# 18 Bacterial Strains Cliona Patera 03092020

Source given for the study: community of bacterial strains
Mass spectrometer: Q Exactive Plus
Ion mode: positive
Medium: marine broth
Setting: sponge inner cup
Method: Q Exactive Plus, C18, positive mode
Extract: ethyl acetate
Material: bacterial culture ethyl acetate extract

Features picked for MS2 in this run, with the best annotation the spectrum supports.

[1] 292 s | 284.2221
- tall (> 25 %): 55.0181 [C3H3O+], 69.0700 [C5H9+], 83.0855 [C6H11+], 86.0964 [C5H12N+], 89.0597, 130.0650 [C9H8N+], 153.1275 [C10H17O+]
- medium (5–25 %): 55.0545 [C4H7+], 57.0701 [C4H9+], 67.0544 [C5H7+], 73.0284 [C3H5O2+], 79.0543 [C6H7+], 81.0698 [C6H9+], 90.0631, 93.0701 [C7H9+], 95.0854 [C7H11+], 97.0649 [C6H9O+], 107.0855 [C8H11+], 109.1011 [C8H13+], 133.0860, 135.1168 [C10H15+], 238.2166 [C15H28NO+], 239.1493, 266.2189
- short (≤ 5 %): 57.0337, 70.0651, 71.0492 [C4H7O+], 82.0731, 83.0491, 85.0648, 119.0860, 123.1170, 132.0809, 132.1019, 134.0897, 170.0600
Identity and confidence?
Ion C16H30NO3+, likely [M+H]+ of C16H29NO3; structure open. Likely class: Carboxylic acids and derivatives.

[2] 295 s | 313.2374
- tall (> 25 %): 81.0698 [C6H9+], 95.0856 [C7H11+], 277.2162 [C18H29O2+], 281.2115 [C17H29O3+]
- medium (5–25 %): 55.0545 [C4H7+], 57.0701 [C4H9+], 67.0543 [C5H7+], 69.0699 [C5H9+], 79.0542 [C6H7+], 83.0855 [C6H11+], 85.0645, 91.0542 [C7H7+], 93.0701 [C7H9+], 97.0648, 97.1012 [C7H13+], 105.0698 [C8H9+], 107.0854 [C8H11+], 109.1011 [C8H13+], 111.0803, 119.0855 [C9H11+], 121.1011 [C9H13+], 123.0802 [C8H11O+], 123.1167 [C9H15+], 133.1008 [C10H13+], 135.1169 [C10H15+], 147.1168 [C11H15+], 149.1323 [C11H17+], 151.1117 [C10H15O+], 161.1325 [C12H17+], 165.1272, 217.1951 [C16H25+], 249.1843, 249.2214 [C17H29O+], 263.2008 [C17H27O2+], 290.1698, 313.2352 [C18H33O4+ (precursor)]
What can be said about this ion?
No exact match. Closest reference: Acaranoic acid, CCCCCCCCCCC1CC(C(=O)O)C(C)C(=O)O1 ([M+H]+ 299.2217), shifted by +14.0157 (+CH2). Likely C18H32O4, observed as [M+H]+. Treat the relationship as a lead only.

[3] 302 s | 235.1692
- tall (> 25 %): 57.0701 [C4H9+], 235.1693 [C15H23O2+ (precursor)]
- medium (5–25 %): 93.0699 [C7H9+], 179.1066 [C11H15O2+], 195.0876
- short (≤ 5 %): 55.0544 [C4H7+], 56.9650, 67.0544 [C5H7+], 69.0700 [C5H9+], 72.0444, 73.0647, 79.0540 [C6H7+], 81.0698 [C6H9+], 91.0543 [C7H7+], 95.0489 [C6H7O+], 95.0854 [C7H11+], 97.0648, 105.0698 [C8H9+], 107.0856 [C8H11+], 109.1008 [C8H13+], 119.0857 [C9H11+], 121.1010 [C9H13+], 123.0438 [C7H7O2+], 123.0801 [C8H11O+], 133.1006 [C10H13+], 135.1168 [C10H15+], 138.0658, 147.1170 [C11H15+], 151.1120, 161.1325 [C12H17+], 175.1480 [C13H19+], 189.1633 [C14H21+], 199.1483, 207.1743 [C14H23O+], 217.1589 [C15H21O+], 217.1951
Identity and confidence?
Composition C15H23O2+; not identified further.

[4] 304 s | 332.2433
- tall (> 25 %): 195.1743 [C13H23O+], 251.1639 [C15H23O3+], 269.1745 [C15H25O4+]
- medium (5–25 %): 81.0698 [C6H9+], 83.0491 [C5H7O+], 93.0701 [C7H9+], 95.0856 [C7H11+], 107.0853 [C8H11+], 109.1010 [C8H13+], 111.0440 [C6H7O2+], 121.1011 [C9H13+], 223.1694 [C14H23O2+], 283.1905 [C16H27O4+]
- short (≤ 5 %): 55.0182, 55.0545, 57.0700, 67.0543, 69.0698 [C5H9+], 79.0539, 83.0854, 85.0283, 97.0647, 99.0440, 119.0854, 120.0805, 125.0596, 135.0801, 135.1163, 139.0751, 163.1479, 173.1325, 177.1643, 187.1479, 205.1590 [C14H21O+], 215.1434, 233.1537 [C15H21O2+]
What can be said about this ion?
Ion C17H34NO5+, likely [M+NH4]+ of C17H30O5; structure open.

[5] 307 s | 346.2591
- tall (> 25 %): 67.0543 [C5H7+], 81.0699 [C6H9+], 95.0856 [C7H11+], 109.1011 [C8H13+], 121.1011 [C9H13+], 135.1168 [C10H15+], 201.1636 [C15H21+], 219.1745 [C15H23O+], 251.2004 [C16H27O2+], 265.1795 [C16H25O3+]
- medium (5–25 %): 69.0701 [C5H9+], 79.0541 [C6H7+], 83.0855 [C6H11+], 85.0647 [C5H9O+], 93.0700 [C7H9+], 97.0647 [C6H9O+], 97.1011 [C7H13+], 105.0699 [C8H9+], 107.0856 [C8H11+], 111.0803 [C7H11O+], 119.0853 [C9H11+], 123.0804 [C8H11O+], 123.1167 [C9H15+], 131.0854 [C10H11+], 133.1012 [C10H13+], 137.0961 [C9H13O+], 145.1012 [C11H13+], 149.0966 [C10H13O+], 173.1325 [C13H17+], 203.1795 [C15H23+], 221.1907 [C15H25O+], 237.1861, 247.1696 [C16H23O2+], 279.1960 [C17H27O3+], 283.1901 [C16H27O4+], 297.2061 [C17H29O4+]
Identity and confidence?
Ion C18H36NO5+, likely [M+NH4]+ of C18H32O5; structure open.

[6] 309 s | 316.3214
- tall (> 25 %): 106.0863, 316.3213 [C19H42NO2+ (precursor)]
- medium (5–25 %): 57.0701 [C4H9+], 70.0651, 71.0855 [C5H11+], 88.0757
- short (≤ 5 %): 55.0544, 69.0698, 81.0698 [C6H9+], 85.1012 [C6H13+], 93.0700, 95.0856 [C7H11+], 102.0915, 107.0852, 111.0440, 112.0477, 196.1776, 221.1909, 249.1853, 252.1673, 267.1953, 270.1787, 281.2094, 298.3107
Best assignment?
Composition C19H42NO2+; not identified further.

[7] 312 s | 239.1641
- tall (> 25 %): 89.0597, 239.1643 [C14H23O3+ (precursor)]
- medium (5–25 %): 133.0858
- short (≤ 5 %): 55.0545 [C4H7+], 57.0701 [C4H9+], 67.0543 [C5H7+], 69.0699 [C5H9+], 71.0491, 79.0541, 81.0699 [C6H9+], 83.0855, 85.0647, 87.0442, 91.0543, 93.0700, 94.0288, 95.0491, 95.0855 [C7H11+], 97.1013, 105.0699, 107.0704, 107.0855, 109.0645, 109.1011, 111.0439, 119.0858, 123.0805, 123.1168 [C9H15+], 130.0861, 140.0468, 141.0546, 151.0967, 153.0546, 177.1120, 195.1221, 211.1692
Identity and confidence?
Composition C14H23O3+; not identified further.

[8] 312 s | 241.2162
- tall (> 25 %): 69.0699 [C5H9+], 81.0699 [C6H9+], 95.0856 [C7H11+], 109.1011 [C8H13+], 241.2163 [C15H29O2+ (precursor)]
- medium (5–25 %): 55.0545 [C4H7+], 57.0338 [C3H5O+], 57.0701 [C4H9+], 67.0543 [C5H7+], 71.0491 [C4H7O+], 79.0541 [C6H7+], 83.0855 [C6H11+], 85.0648 [C5H9O+], 93.0367, 93.0700 [C7H9+], 97.1012 [C7H13+], 99.0805 [C6H11O+], 107.0855 [C8H11+], 121.1010 [C9H13+], 123.1167 [C9H15+], 135.1166, 149.1326, 163.1480 [C12H19+], 205.1949 [C15H25+]
- short (≤ 5 %): 59.0492 [C3H7O+], 68.0776, 71.0855 [C5H11+], 75.0259, 91.0543 [C7H7+], 97.0647 [C6H9O+], 111.0802 [C7H11O+], 111.1165 [C8H15+], 113.0958 [C7H13O+], 127.1115 [C8H15O+], 137.1322 [C10H17+], 223.1695
Annotation?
Composition C15H29O2+; not identified further.

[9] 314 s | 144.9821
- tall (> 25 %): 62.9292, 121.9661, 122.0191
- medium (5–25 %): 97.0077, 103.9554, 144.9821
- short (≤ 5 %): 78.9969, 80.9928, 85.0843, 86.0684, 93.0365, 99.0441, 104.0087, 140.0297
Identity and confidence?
No confident match or formula.

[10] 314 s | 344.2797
- tall (> 25 %): 67.0543 [C5H7+], 81.0699 [C6H9+], 83.0854 [C6H11+], 89.0598, 95.0856 [C7H11+], 107.0856 [C8H11+], 109.1011 [C8H13+], 121.1013 [C9H13+], 123.1168 [C9H15+], 133.0858, 135.1166 [C10H15+], 149.1326 [C11H17+], 187.1325 [C10H19O3+], 231.2108 [C17H27+], 249.2211 [C17H29O+], 277.2161 [C18H29O2+], 295.2269 [C18H31O3+]
- medium (5–25 %): 55.0544 [C4H7+], 69.0698 [C5H9+], 79.0540 [C6H7+], 85.0645 [C5H9O+], 93.0699 [C7H9+], 97.1011 [C7H13+], 105.0699 [C8H9+], 111.0805 [C7H11O+], 119.0851 [C9H11+], 133.1010 [C10H13+], 137.1320 [C10H17+], 147.1172 [C11H15+], 153.1274 [C10H17O+], 173.1174 [C9H17O3+], 175.1476 [C13H19+], 201.1485 [C11H21O3+], 217.1435 [C11H21O4+], 235.2058 [C16H27O+], 259.2058 [C18H27O+]
Best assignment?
Composition C19H38NO4+; not identified further.

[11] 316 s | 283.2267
- tall (> 25 %): 81.0699 [C6H9+], 89.0597, 95.0856 [C7H11+], 121.1012 [C9H13+], 133.0858, 265.2160 [C17H29O2+]
- medium (5–25 %): 55.0545 [C4H7+], 57.0338 [C3H5O+], 57.0702 [C4H9+], 67.0543 [C5H7+], 69.0699 [C5H9+], 71.0492 [C4H7O+], 79.0541 [C6H7+], 83.0491 [C5H7O+], 83.0855 [C6H11+], 85.0648 [C5H9O+], 91.0542 [C7H7+], 93.0699 [C7H9+], 97.0648 [C6H9O+], 97.1012 [C7H13+], 105.0701 [C8H9+], 107.0855 [C8H11+], 109.1012 [C8H13+], 111.0442 [C6H7O2+], 111.0805 [C7H11O+], 119.0855 [C9H11+], 123.1167 [C9H15+], 133.1010 [C10H13+], 135.1168 [C10H15+], 147.1170 [C11H15+], 149.1326 [C11H17+], 163.1483 [C12H19+], 195.1742 [C13H23O+], 229.1952 [C17H25+], 247.2058 [C17H27O+], 283.2290 [C17H31O3+ (precursor)]
What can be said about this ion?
Composition C17H31O3+; not identified further.

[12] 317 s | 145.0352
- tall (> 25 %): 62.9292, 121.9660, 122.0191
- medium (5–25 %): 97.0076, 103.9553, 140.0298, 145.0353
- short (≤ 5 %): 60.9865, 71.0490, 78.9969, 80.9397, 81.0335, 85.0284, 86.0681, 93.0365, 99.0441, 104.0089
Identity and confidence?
No annotation.

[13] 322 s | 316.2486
- tall (> 25 %): 249.1848 [C16H25O2+], 267.1953 [C16H27O3+]
- medium (5–25 %): 57.0702 [C4H9+], 67.0543 [C5H7+], 69.0699 [C5H9+], 70.0652, 71.0854 [C5H11+], 81.0699 [C6H9+], 83.0856 [C6H11+], 88.0757, 93.0700 [C7H9+], 95.0857 [C7H11+], 106.0863, 107.0856 [C8H11+], 109.1012 [C8H13+], 119.0854 [C9H11+], 133.1015 [C10H13+], 147.1167 [C11H15+], 151.1118 [C10H15O+], 165.1275 [C11H17O+], 203.1796 [C15H23+], 221.1902 [C15H25O+], 231.1741 [C16H23O+], 281.2114 [C17H29O3+], 285.2064 [C16H29O4+]
- short (≤ 5 %): 55.0544 [C4H7+], 79.0541, 97.1012 [C7H13+], 102.0913, 121.1011, 123.0802 [C8H11O+], 123.1168 [C9H15+], 135.1166 [C10H15+], 137.0959 [C9H13O+], 213.1639 [C16H21+], 239.2007 [C15H27O2+]
Which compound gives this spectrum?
Composition C17H34NO4+; not identified further.

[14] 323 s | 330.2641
- tall (> 25 %): 253.2162 [C16H29O2+], 281.2111 [C17H29O3+]
- medium (5–25 %): 57.0337 [C3H5O+], 67.0543 [C5H7+], 69.0698 [C5H9+], 81.0698 [C6H9+], 85.0647 [C5H9O+], 93.0700 [C7H9+], 95.0856 [C7H11+], 107.0856 [C8H11+], 109.1011 [C8H13+], 121.1013 [C9H13+], 123.1166 [C9H15+], 135.1166 [C10H15+], 263.1994
- short (≤ 5 %): 55.0546, 57.0701, 71.0491, 79.0538, 83.0854 [C6H11+], 91.0540, 97.1011 [C7H13+], 98.9842, 99.0807, 102.0549, 105.0696, 119.0852, 133.1010, 139.1115, 147.1169 [C11H15+], 161.1324, 217.1959 [C16H25+], 235.2058 [C16H27O+], 253.2435, 277.2172, 313.2378
What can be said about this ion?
Ion C18H36NO4+, likely [M+NH4]+ of C18H32O4; structure open.

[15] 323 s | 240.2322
- tall (> 25 %): 57.0702 [C4H9+], 240.2322 [C15H30NO+ (precursor)]
- medium (5–25 %): 69.0700 [C5H9+], 71.0856 [C5H11+], 74.0964 [C4H12N+], 81.0698 [C6H9+], 85.1012 [C6H13+], 89.0597, 90.0632, 134.0890
- short (≤ 5 %): 55.0545 [C4H7+], 67.0542 [C5H7+], 68.0574, 71.0490, 73.0283, 82.0732, 83.0856 [C6H11+], 93.0697, 95.0491, 95.0855 [C7H11+], 96.0889, 100.0757, 105.0698, 109.0647, 123.1168, 124.1200, 133.0857, 140.0468, 141.0505, 149.1326, 154.0581, 156.1386, 170.1539, 184.1696, 195.1217, 212.1726
Annotation?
Composition C15H30NO+; not identified further.

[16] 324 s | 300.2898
- tall (> 25 %): 300.2897 [C18H38NO2+ (precursor)]
- medium (5–25 %): 57.0701 [C4H9+], 58.0654 [C3H8N+], 104.0707 [C4H10NO2+]
- short (≤ 5 %): 69.0698, 71.0855 [C5H11+], 81.0696, 85.1011 [C6H13+], 89.0597, 95.0855, 102.0549, 133.0858, 250.1879, 265.2157, 268.1989, 283.1745
Annotation?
Composition C18H38NO2+; not identified further.
Chance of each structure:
- laurcetium, CCCCCCCCCCCC[N+](C)(C)CC(=O)OCC as [M]+, p=6%
- carboxymethyl-dimethyl-tetradecylazanium, CCCCCCCCCCCCCC[N+](C)(C)CC(=O)O as [M+H]+, p=4%
- not listed, p=90%

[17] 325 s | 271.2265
- tall (> 25 %): 55.0545 [C4H7+], 57.0702 [C4H9+], 67.0543 [C5H7+], 69.0699 [C5H9+], 71.0856 [C5H11+], 81.0699 [C6H9+], 83.0855 [C6H11+], 85.0648 [C5H9O+], 95.0856 [C7H11+], 97.1013 [C7H13+], 99.0805 [C6H11O+], 109.1012 [C8H13+], 121.1012 [C9H13+], 123.1168 [C9H15+], 135.1165 [C10H15+], 217.1955 [C16H25+], 271.2284 [C16H31O3+ (precursor)]
- medium (5–25 %): 71.0491 [C4H7O+], 79.0541 [C6H7+], 91.0542 [C7H7+], 93.0700 [C7H9+], 97.0649 [C6H9O+], 105.0697 [C8H9+], 107.0854 [C8H11+], 111.0802 [C7H11O+], 111.1167 [C8H15+], 119.0856 [C9H11+], 133.1013 [C10H13+], 137.1322 [C10H17+], 147.1176 [C11H15+], 151.1483 [C11H19+], 161.1325, 207.2110 [C15H27+], 221.1544, 225.2219 [C15H29O+], 239.1637
What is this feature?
Composition C16H31O3+; not identified further. Likely class: Fatty Acyls.

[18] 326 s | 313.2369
- tall (> 25 %): 313.2353 [C18H33O4+ (precursor)]
- medium (5–25 %): 55.0545 [C4H7+], 57.0702 [C4H9+], 67.0543 [C5H7+], 69.0699 [C5H9+], 79.0542 [C6H7+], 81.0699 [C6H9+], 83.0854 [C6H11+], 91.0542 [C7H7+], 93.0700 [C7H9+], 95.0856 [C7H11+], 97.0649, 97.1012 [C7H13+], 105.0697 [C8H9+], 107.0855 [C8H11+], 109.1012 [C8H13+], 119.0856 [C9H11+], 121.1012 [C9H13+], 133.1012 [C10H13+], 135.1167 [C10H15+], 147.1169 [C11H15+], 149.1329, 161.1325 [C12H17+], 175.1486, 221.1538, 231.2116, 245.1902 [C17H25O+], 249.1488, 249.2209 [C17H29O+], 253.2158, 263.2004 [C17H27O2+], 277.2158 [C18H29O2+], 281.2112 [C17H29O3+], 295.2266 [C18H31O3+]
- short (≤ 5 %): 123.1166 [C9H15+], 217.1958 [C16H25+]
Which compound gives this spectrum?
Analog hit: Acaranoic acid | CCCCCCCCCCC1CC(C(=O)O)C(C)C(=O)O1 | [M+CH3OH+H]+ | delta -18.0106 | -H2O. That gives C18H33O4+. The scaffold is a hypothesis.
